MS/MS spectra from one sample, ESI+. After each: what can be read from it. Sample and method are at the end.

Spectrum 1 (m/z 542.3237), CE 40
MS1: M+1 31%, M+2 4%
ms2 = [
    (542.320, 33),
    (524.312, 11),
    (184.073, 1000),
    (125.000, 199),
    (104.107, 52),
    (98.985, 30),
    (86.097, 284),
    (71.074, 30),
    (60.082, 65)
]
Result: Lipid: LPC 20:5 (C28H48NO7P, [M+H]+). RT 0.8 min.
Peak formulas, by exact mass: 60.082 C3H10N+; 86.097 C5H12N+; 104.107 C5H14NO+; 125.000 C2H6O4P+; 184.073 C5H15NO4P+; 542.320 C28H49NO7P+ (precursor)

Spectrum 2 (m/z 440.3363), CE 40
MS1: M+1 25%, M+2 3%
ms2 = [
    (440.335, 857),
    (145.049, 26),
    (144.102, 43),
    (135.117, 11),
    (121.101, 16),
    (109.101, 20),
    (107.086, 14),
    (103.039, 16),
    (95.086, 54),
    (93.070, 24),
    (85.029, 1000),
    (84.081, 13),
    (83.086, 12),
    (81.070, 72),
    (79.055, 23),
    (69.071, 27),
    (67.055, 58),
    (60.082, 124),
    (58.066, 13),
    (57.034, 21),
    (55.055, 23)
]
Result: Fragments are those of a acylcarnitine. Mass fits CAR 18:2;O, C25H45NO5, as [M+H]+. RT 0.9 min.
Peak formulas, by exact mass: 60.082 C3H10N+; 67.055 C5H7+; 81.070 C6H9+; 85.029 C4H5O2+; 95.086 C7H11+; 144.102 C7H14NO2+; 440.335 C25H46NO5+ (precursor)

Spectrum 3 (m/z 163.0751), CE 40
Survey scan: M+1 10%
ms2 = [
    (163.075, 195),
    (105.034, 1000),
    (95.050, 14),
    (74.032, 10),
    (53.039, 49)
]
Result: Likely formula C10H10O2 ([M+H]+, ion C10H11O2+). (p = 0.91). RT 0.9 min.
Structure candidates for C10H10O2 [M+H]+, most likely first: Benzoylacetone, CC(=O)CC(=O)c1ccccc1 0.37; Allyl benzoate, C=CCOC(=O)c1ccccc1 0.17; oxetan-2-yl(phenyl)methanone, O=C(c1ccccc1)C1CCO1 0.04; [(Z)-prop-1-enyl] benzoate, CC=COC(=O)c1ccccc1 0.03; none of these 0.39
Peak formulas, by exact mass: 53.039 C4H5+ loss of C6H6O2; 105.034 C7H5O+ loss of C3H6O; 163.075 C10H11O2+ (precursor)

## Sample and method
Source: Mus musculus
Mass spectrometer: Thermo Q Exactive Plus Orbitrap
Time: 2 weeks post-surgery
Genotype: Fgf21 floxed control (wild type)
Material: heart
Method: positive ion mode, reversed phase C18
Treatment: sham surgery (control)
Study: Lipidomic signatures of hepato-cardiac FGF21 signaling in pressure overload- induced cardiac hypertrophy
